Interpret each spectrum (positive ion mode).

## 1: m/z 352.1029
85.029 <7> = C4H5O2+
92.050 <26> = C6H6N+
95.013 <7> = C5H3O2+
120.045 <17> = C7H6NO+
133.029 <13> = C8H5O2+
148.076 <18> = C9H10NO+
149.023 <44> = C8H5O3+
166.086 <17> = C9H12NO2+ (C7H6O6 lost)
176.071 <100> = C10H10NO2+ (C6H8O6 lost)
194.081 <19> = C10H12NO3+ (C6H6O5 lost)
Ion formula C16H18NO8+; adduct and structure open. Estimated probability 0.96. CE 50.

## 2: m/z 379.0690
127.039 <5> = C6H7O3+
203.038 <6> = C8H11O4S+ (C5H5N4NaO2 lost)
299.112 <100> = C13H16N4NaO3+ (SO3 lost)
361.090 <1>
379.069 <31> = precursor
Ion C13H16N4NaO6S+, likely [M+Na]+ of C13H16N4O6S; structure open. Likely class: Organic sulfuric acids and derivatives. Another ion of the same compound would help confirm this. Estimated probability 0.92. CE 15.

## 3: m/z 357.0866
123.067 <1>
262.106 <4>
277.130 <100> = C13H17N4O3+ (SO3 lost)
Ion C13H17N4O6S+, likely [M+H]+ of C13H16N4O6S; structure open. Estimated probability 0.99. CE 25.
Ranked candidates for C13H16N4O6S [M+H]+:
- 0.16 COc1cc(Cc2cnc(N)nc2N)cc(OC)c1OS(=O)(=O)O (in silico)
- 0.84 something else

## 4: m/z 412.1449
87.044 <100> = C4H7O2+
101.059 <30> = C5H9O2+
113.023 <17> = C5H5O3+
119.034 <16> = C4H7O4+
141.018 <32> = C6H5O4+
143.034 <16> = C6H7O4+
201.076 <55> = C9H13O5+
219.086 <19> = C9H15O6+ (C6H11NO6 lost)
236.090 <43>
291.017 <27>
Ion C15H26NO12+, likely [M+NH4]+ of C15H22O12; structure open. Estimated probability 0.95. CE 30.

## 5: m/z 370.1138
125.060 <3>
134.060 <9> = C8H8NO+
162.055 <83> = C9H8NO2+
163.063 <2>
166.086 <2>
176.071 <4>
177.055 <4> = C10H9O3+ (C6H11NO6 lost)
179.058 <4>
194.081 <100> = C10H12NO3+ (C6H8O6 lost)
258.971 <2>
Ion formula C16H20NO9+; adduct and structure open. Estimated probability 0.97. CE 40.

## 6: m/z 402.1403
131.049 <3>
149.060 <25> = C9H9O2+
164.071 <4> = C9H10NO2+
191.070 <16> = C11H11O3+
209.081 <100> = C11H13O4+ (C6H11NO6 lost)
226.108 <3>
313.123 <4>
323.033 <2>
328.029 <2>
402.145 <2> = precursor
Ion C17H24NO10+, likely [M+NH4]+ of C17H20O10; structure open. Estimated probability 0.94. CE 25.

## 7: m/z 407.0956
199.021 <1>
231.063 <91> = C11H12NaO4+ (C6H8O6 lost)
231.113 <1>
231.150 <1>
407.096 <100> = precursor
Ion C17H20NaO10+, likely [M+Na]+ of C17H20O10; structure open. Estimated probability 0.97. CE 20.
Ranked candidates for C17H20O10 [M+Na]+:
- 0.05 O=C1CCC(Cc2ccc(OC3OC(C(=O)O)C(O)C(O)C3O)c(O)c2)O1
- 0.04 O=C1CCC(Cc2cc(O)cc(OC3OC(C(=O)O)C(O)C(O)C3O)c2)O1
- 0.03 COc1cc(C=CC(C)=O)c(O)cc1OC1OC(C(=O)O)C(O)C(O)C1O
- 0.88 something else

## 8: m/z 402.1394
114.066 <2>
131.049 <3>
149.060 <7> = C9H9O2+
191.071 <7> = C11H11O3+
209.081 <100> = C11H13O4+ (C6H11NO6 lost)
225.110 <2>
226.106 <7>
277.130 <3>
307.081 <5> = C15H15O7+ (C2H9NO3 lost)
322.097 <3>
Ion C17H24NO10+, likely [M+NH4]+ of C17H20O10; structure open. Estimated probability 0.94. CE 20.

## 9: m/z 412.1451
87.044 <100> = C4H7O2+
101.059 <29> = C5H9O2+
119.034 <9> = C4H7O4+
141.018 <17> = C6H5O4+
143.033 <9> = C6H7O4+
201.076 <36> = C9H13O5+
219.086 <43> = C9H15O6+ (C6H11NO6 lost)
236.090 <24>
237.074 <12>
291.017 <26>
Ion C15H26NO12+, likely [M+NH4]+ of C15H22O12; structure open. Estimated probability 0.95. CE 20.

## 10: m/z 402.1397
70.065 <5>
85.028 <5> = C4H5O2+
123.044 <18> = C7H7O2+
131.049 <37> = C9H7O+
145.065 <4> = C10H9O+
147.044 <9> = C9H7O2+
149.060 <100> = C9H9O2+
163.075 <6> = C10H11O2+
191.069 <7>
226.086 <7> = C14H12NO2+ (C3H12O8 lost)
Ion C17H24NO10+, likely [M+NH4]+ of C17H20O10; structure open. Estimated probability 0.96. CE 50.

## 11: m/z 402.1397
123.044 <20> = C7H7O2+
131.049 <39> = C9H7O+
141.018 <4> = C6H5O4+
145.065 <5> = C10H9O+
147.044 <12> = C9H7O2+
149.060 <100> = C9H9O2+
163.075 <6> = C10H11O2+
164.071 <18> = C9H10NO2+
191.070 <6> = C11H11O3+
196.028 <6>
Ion C17H24NO10+, likely [M+NH4]+ of C17H20O10; structure open. Estimated probability 0.95. CE 50.

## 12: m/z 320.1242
98.984 <4>
99.055 <4> = C4H7N2O+
120.081 <53> = C8H10N+
127.050 <31> = C5H7N2O2+ (C10H11NO3 lost)
155.045 <4> = C6H7N2O3+ (C9H11NO2 lost)
186.020 <16>
247.109 <4>
274.119 <100> = C14H16N3O3+ (CH2O2 lost)
274.225 <3>
297.088 <3>
Ion C15H18N3O5+, likely [M+H]+ of C15H17N3O5; structure open. Likely class: Carboxylic acids and derivatives. Estimated probability 0.96. CE 20.
Ranked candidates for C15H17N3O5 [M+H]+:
- 0.45 CN1CC(=O)N(CC(=O)NC(Cc2ccccc2)C(=O)O)C1=O
- 0.55 something else

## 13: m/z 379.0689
127.039 <4> = C6H7O3+
203.082 <3>
203.118 <1>
284.088 <3>
299.112 <100> = C13H16N4NaO3+ (SO3 lost)
Ion C13H16N4NaO6S+, likely [M+Na]+ of C13H16N4O6S; structure open. Another ion of the same compound would help confirm this. Estimated probability 0.92. CE 25.

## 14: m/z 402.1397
70.065 <7>
84.081 <6>
85.028 <9> = C4H5O2+
123.044 <17> = C7H7O2+
131.049 <50> = C9H7O+
147.044 <11> = C9H7O2+
149.060 <100> = C9H9O2+
163.075 <5> = C10H11O2+
164.070 <13> = C9H10NO2+
191.070 <6> = C11H11O3+
Ion formula C17H24NO10+; adduct and structure open. Estimated probability 0.99. CE 50.

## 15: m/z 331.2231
60.081 <3> = C3H10N+
100.076 <26> = C5H10NO+
144.102 <2> = C7H14NO2+ (C9H17NO3 lost)
164.038 <1>
168.066 <4> = C8H10NO3+ (C8H21NO2 lost)
188.128 <7> = C9H18NO3+ (C7H13NO2 lost)
202.108 <11> = C9H16NO4+ (C7H15NO lost)
272.150 <11> = C13H22NO5+ (C3H9N lost)
308.900 <2>
331.223 <100> = precursor
Ion formula C16H31N2O5+; adduct and structure open. Estimated probability 0.99. CE 20.
Ranked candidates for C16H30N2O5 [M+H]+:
- 0.13 CCCC(=O)NCCCCC(=O)OC(CC(=O)[O-])C[N+](C)(C)C (in silico)
- 0.87 something else

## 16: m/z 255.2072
82.065 <1>
84.081 <7> = C5H10N+ (C9H17NO2 lost)
100.076 <100> = C5H10NO+ (C9H17NO lost)
150.092 <1>
167.118 <3>
169.134 <56> = C9H17N2O+ (C5H10O lost)
192.102 <4>
209.974 <2>
211.953 <6>
237.969 <3>
Ion formula C14H27N2O2+; adduct and structure open. Estimated probability 0.93. CE 30.

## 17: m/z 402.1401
85.029 <4> = C4H5O2+
123.044 <11> = C7H7O2+
131.049 <15> = C9H7O+
141.018 <4>
147.044 <8> = C9H7O2+
149.060 <100> = C9H9O2+
163.076 <5> = C10H11O2+
164.071 <7> = C9H10NO2+
191.071 <21> = C11H11O3+
209.081 <22> = C11H13O4+ (C6H11NO6 lost)
Ion C17H24NO10+, likely [M+NH4]+ of C17H20O10; structure open. Estimated probability 0.98. CE 40.
Ranked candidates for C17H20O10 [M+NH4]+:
- 0.18 O=C1CCC(Cc2ccc(O)c(OC3OC(C(=O)O)C(O)C(O)C3O)c2)O1
- 0.10 O=C1CCC(Cc2ccc(OC3OC(C(=O)O)C(O)C(O)C3O)c(O)c2)O1
- 0.72 something else

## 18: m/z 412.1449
87.044 <100> = C4H7O2+
101.060 <53> = C5H9O2+
183.101 <10> = C10H15O3+
201.076 <24> = C9H13O5+
213.123 <8>
219.086 <63> = C9H15O6+ (C6H11NO6 lost)
370.974 <41>
377.108 <21> = C15H21O11+ (H2O + NH3 lost)
388.985 <10>
412.146 <31> = precursor
Ion C15H26NO12+, likely [M+NH4]+ of C15H22O12; structure open. Estimated probability 0.95. CE 10.

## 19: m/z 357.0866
123.067 <3>
163.087 <1>
261.098 <3>
262.106 <14> = C12H14N4O3+•
277.129 <100> = C13H17N4O3+ (SO3 lost)
Ion C13H17N4O6S+, likely [M+H]+ of C13H16N4O6S; structure open. Estimated probability 0.99. CE 30.
Ranked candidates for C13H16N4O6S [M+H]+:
- 0.16 COc1cc(Cc2cnc(N)nc2N)cc(OC)c1OS(=O)(=O)O (in silico)
- 0.84 something else

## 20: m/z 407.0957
58.065 <2>
70.065 <3>
126.055 <3>
199.021 <5> = C6H8NaO6+
213.123 <5>
231.063 <100> = C11H12NaO4+ (C6H8O6 lost)
231.113 <4>
231.150 <3>
310.176 <5>
407.095 <17> = precursor
Ion C17H20NaO10+, likely [M+Na]+ of C17H20O10; structure open. Another ion of the same compound would help confirm this. Estimated probability 0.91. CE 30.

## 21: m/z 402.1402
123.044 <4> = C7H7O2+
131.049 <5> = C9H7O+
141.018 <3>
147.044 <4> = C9H7O2+
149.060 <53> = C9H9O2+
163.075 <2>
164.071 <5> = C9H10NO2+
191.070 <31> = C11H11O3+
209.081 <100> = C11H13O4+ (C6H11NO6 lost)
226.108 <3>
Ion C17H24NO10+, likely [M+NH4]+ of C17H20O10; structure open. Estimated probability 0.99. CE 30.
Ranked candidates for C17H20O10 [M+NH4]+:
- 0.18 O=C1CCC(Cc2ccc(O)c(OC3OC(C(=O)O)C(O)C(O)C3O)c2)O1
- 0.10 O=C1CCC(Cc2ccc(OC3OC(C(=O)O)C(O)C(O)C3O)c(O)c2)O1
- 0.72 something else

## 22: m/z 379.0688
127.039 <4> = C6H7O3+
203.081 <4>
203.118 <2>
284.088 <11> = C11H14N3O6+ (C2H2NNaS lost)
299.112 <100> = C13H16N4NaO3+ (SO3 lost)
Ion C13H16N4NaO6S+, likely [M+Na]+ of C13H16N4O6S; structure open. Another ion of the same compound would help confirm this. Estimated probability 0.92. CE 30.

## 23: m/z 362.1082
116.070 <5>
125.059 <5> = C7H9O2+
141.018 <4>
151.039 <13> = C8H7O3+
169.049 <100> = C8H9O4+ (C6H11NO6 lost)
170.053 <6>
196.096 <9> = C10H14NO3+ (C4H6O7 lost)
278.019 <8>
296.029 <4>
320.999 <8>
Ion C14H20NO10+, likely [M+NH4]+ of C14H16O10; structure open. Estimated probability 0.94. CE 20.
Ranked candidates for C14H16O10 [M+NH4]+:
- 0.08 Vanillic acid 4-O-glucuronide, COc1cc(C(=O)O)ccc1OC1OC(C(=O)O)C(O)C(O)C1O
- 0.08 Vanillic acid glucuronide, COc1cc(C(=O)OC2OC(C(=O)O)C(O)C(O)C2O)ccc1O
- 0.03 Isovanillic acid glucuronide, COc1ccc(C(=O)OC2OC(C(=O)O)C(O)C(O)C2O)cc1O
- 0.81 something else

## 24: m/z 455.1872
85.028 <10> = C4H5O2+
97.028 <9> = C5H5O2+
127.039 <8> = C6H7O3+
141.018 <9> = C6H5O4+
145.050 <50> = C6H9O4+
163.060 <78> = C6H11O5+
262.129 <8> = C11H20NO6+ (C6H11NO6 lost)
321.082 <100> = C12H17O10+ (C5H14N2O2 lost)
339.092 <11> = C12H19O11+ (C5H12N2O lost)
455.186 <50> = precursor
Ion C17H31N2O12+, likely [M+NH4]+ of C17H27NO12; structure open. Estimated probability 0.95. CE 10.

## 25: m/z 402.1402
123.044 <14> = C7H7O2+
131.049 <12> = C9H7O+
147.044 <8> = C9H7O2+
149.060 <100> = C9H9O2+
163.075 <8> = C10H11O2+
164.071 <16> = C9H10NO2+
191.070 <22> = C11H11O3+
196.028 <5>
209.081 <24> = C11H13O4+ (C6H11NO6 lost)
262.019 <6> = C8H8NO9+ (C9H16O lost)
Ion C17H24NO10+, likely [M+NH4]+ of C17H20O10; structure open. Estimated probability 0.95. CE 40.
Ranked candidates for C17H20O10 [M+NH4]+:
- 0.18 O=C1CCC(Cc2ccc(O)c(OC3OC(C(=O)O)C(O)C(O)C3O)c2)O1
- 0.10 O=C1CCC(Cc2ccc(OC3OC(C(=O)O)C(O)C(O)C3O)c(O)c2)O1
- 0.72 something else

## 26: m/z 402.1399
85.028 <5> = C4H5O2+
98.060 <7>
123.044 <12> = C7H7O2+
131.049 <11> = C9H7O+
147.044 <7> = C9H7O2+
149.060 <100> = C9H9O2+
163.075 <6> = C10H11O2+
191.070 <21> = C11H11O3+
196.028 <5>
209.081 <20> = C11H13O4+ (C6H11NO6 lost)
Ion C17H24NO10+, likely [M+NH4]+ of C17H20O10; structure open. Estimated probability 0.96. CE 40.
Ranked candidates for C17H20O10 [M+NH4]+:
- 0.18 O=C1CCC(Cc2ccc(O)c(OC3OC(C(=O)O)C(O)C(O)C3O)c2)O1
- 0.10 O=C1CCC(Cc2ccc(OC3OC(C(=O)O)C(O)C(O)C3O)c(O)c2)O1
- 0.72 something else

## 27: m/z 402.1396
56.965 <10>
70.065 <7>
103.054 <19> = C8H7+
105.070 <8> = C8H9+
117.070 <8> = C9H9+
123.044 <36> = C7H7O2+
131.049 <100> = C9H7O+
147.044 <13> = C9H7O2+
149.060 <90> = C9H9O2+
226.086 <13>
Ion C17H24NO10+, likely [M+NH4]+ of C17H20O10; structure open. Estimated probability 0.94. CE 60.

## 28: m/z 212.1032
114.066 <6> = C4H8N3O+ (C5H6O2 lost)
124.039 <10> = C6H6NO2+ (C3H8N2O lost)
143.000 <5>
154.979 <6>
166.098 <10> = C8H12N3O+ (CH2O2 lost)
170.027 <10>
170.995 <4>
189.006 <11>
194.093 <48> = C9H12N3O2+ (H2O lost)
212.103 <100> = precursor
Ion C9H14N3O3+, likely [M+H]+ of C9H13N3O3; structure open. Estimated probability 0.83. CE 30.

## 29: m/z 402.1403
70.065 <2>
149.060 <5> = C9H9O2+
151.039 <2>
191.070 <5> = C11H11O3+
209.081 <100> = C11H13O4+ (C6H11NO6 lost)
226.088 <2>
323.031 <2>
353.767 <2>
374.231 <2>
402.145 <3> = precursor
Ion C17H24NO10+, likely [M+NH4]+ of C17H20O10; structure open. Estimated probability 0.95. CE 20.

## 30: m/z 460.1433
179.001 <2>
181.017 <2>
185.042 <10> = C6H10NaO5+
195.000 <2>
199.028 <4>
244.032 <2>
251.024 <2>
257.100 <23> = C10H18NaO6+
262.042 <2>
284.111 <100> = C11H19NNaO6+ (C6H8O6 lost)
Ion C17H27NNaO12+, likely [M+Na]+ of C17H27NO12; structure open. Likely class: Organooxygen compounds. Another ion of the same compound would help confirm this. Estimated probability 0.90. CE 40.

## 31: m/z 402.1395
56.965 <8>
70.065 <8>
103.054 <16> = C8H7+
123.044 <36> = C7H7O2+
131.049 <100> = C9H7O+
145.065 <10> = C10H9O+
147.044 <16> = C9H7O2+
149.060 <98> = C9H9O2+
164.070 <21> = C9H10NO2+
262.019 <13> = C8H8NO9+ (C9H16O lost)
Ion formula C17H24NO10+; adduct and structure open. Estimated probability 0.99. CE 60.

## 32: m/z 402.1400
70.065 <6>
84.081 <6>
114.066 <7>
123.044 <10> = C7H7O2+
147.044 <6> = C9H7O2+
149.060 <100> = C9H9O2+
178.225 <13>
191.070 <18> = C11H11O3+
209.080 <23> = C11H13O4+ (C6H11NO6 lost)
217.990 <8>
Ion C17H24NO10+, likely [M+NH4]+ of C17H20O10; structure open. Estimated probability 0.93. CE 40.
Ranked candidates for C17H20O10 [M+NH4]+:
- 0.18 O=C1CCC(Cc2ccc(O)c(OC3OC(C(=O)O)C(O)C(O)C3O)c2)O1
- 0.10 O=C1CCC(Cc2ccc(OC3OC(C(=O)O)C(O)C(O)C3O)c(O)c2)O1
- 0.72 something else

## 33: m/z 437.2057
86.097 <6> = C5H12N+
185.092 <26> = C8H13N2O3+
205.065 <46>
243.079 <5> = C10H15N2O3S+ (C7H18N2O4 lost)
288.102 <6> = C11H18N3O4S+ (C6H15NO3 lost)
298.177 <13> = C14H24N3O4+ (C3H9NO3S lost)
306.112 <100> = C11H20N3O5S+ (C6H13NO2 lost)
336.159 <13> = C13H26N3O5S+ (C4H7NO2 lost)
348.159 <6> = C14H26N3O5S+ (C3H7NO2 lost)
437.208 <61> = precursor
Ion C17H33N4O7S+, likely [M+H]+ of C17H32N4O7S; structure open. Estimated probability 0.96. CE 20.

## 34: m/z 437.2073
185.093 <23> = C8H13N2O3+
205.064 <41>
243.080 <8> = C10H15N2O3S+ (C7H18N2O4 lost)
271.076 <8>
298.177 <14> = C14H24N3O4+ (C3H9NO3S lost)
306.112 <100> = C11H20N3O5S+ (C6H13NO2 lost)
336.159 <17> = C13H26N3O5S+ (C4H7NO2 lost)
348.159 <7> = C14H26N3O5S+ (C3H7NO2 lost)
413.156 <7>
437.209 <62> = precursor
Ion C17H33N4O7S+, likely [M+H]+ of C17H32N4O7S; structure open. Estimated probability 0.95. CE 20.

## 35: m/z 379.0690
84.081 <2>
85.029 <3>
127.039 <44> = C6H7O3+
141.018 <3>
203.082 <10> = C11H11N2O2+ (C2H5N2NaO4S lost)
203.118 <8> = C12H15N2O+ (CHN2NaO5S lost)
269.065 <7> = C11H10N4NaO3+ (C2H6O3S lost)
283.080 <2>
284.088 <78> = C11H14N3O6+ (C2H2NNaS lost)
299.112 <100> = C13H16N4NaO3+ (SO3 lost)
Ion C13H16N4NaO6S+, likely [M+Na]+ of C13H16N4O6S; structure open. Likely class: Organic sulfuric acids and derivatives. Another ion of the same compound would help confirm this. Estimated probability 0.92. CE 40.

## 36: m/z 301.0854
109.052 <58> = C6H7NO+•
124.039 <85> = C6H6NO2+ (C6H11NO3S lost)
125.006 <55> = C6H5OS+ (C6H12N2O4 lost)
136.021 <25> = C7H6NS+ (C5H11NO5 lost)
137.005 <37> = C7H5OS+ (C5H12N2O4 lost)
142.032 <37> = C6H8NOS+ (C6H9NO4 lost)
166.032 <17> = C8H8NOS+ (C4H9NO4 lost)
168.011 <17> = C7H6NO2S+ (C5H11NO3 lost)
170.027 <100> = C7H8NO2S+ (C5H9NO3 lost)
178.032 <64> = C9H8NOS+ (C3H9NO4 lost)
Ion formula C12H17N2O5S+; adduct and structure open. Estimated probability 0.99. CE 50.

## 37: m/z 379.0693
70.065 <3>
85.028 <6> = C4H5O2+
95.013 <5> = C5H3O2+
101.023 <3>
127.039 <100> = C6H7O3+
131.034 <3>
141.018 <4>
196.974 <3>
203.081 <3>
239.022 <3>
Ion C13H16N4NaO6S+, likely [M+Na]+ of C13H16N4O6S; structure open. Likely class: Organic sulfuric acids and derivatives. Another ion of the same compound would help confirm this. Estimated probability 0.92. CE 50.

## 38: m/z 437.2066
86.096 <7> = C5H12N+
185.092 <22> = C8H13N2O3+
205.064 <40>
243.080 <8> = C10H15N2O3S+ (C7H18N2O4 lost)
288.101 <7> = C11H18N3O4S+ (C6H15NO3 lost)
298.176 <9> = C14H24N3O4+ (C3H9NO3S lost)
306.112 <100> = C11H20N3O5S+ (C6H13NO2 lost)
336.159 <16> = C13H26N3O5S+ (C4H7NO2 lost)
348.159 <8> = C14H26N3O5S+ (C3H7NO2 lost)
437.207 <54> = precursor
Ion C17H33N4O7S+, likely [M+H]+ of C17H32N4O7S; structure open. Estimated probability 0.95. CE 20.

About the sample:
Species named by the depositors: Homo sapiens
Title: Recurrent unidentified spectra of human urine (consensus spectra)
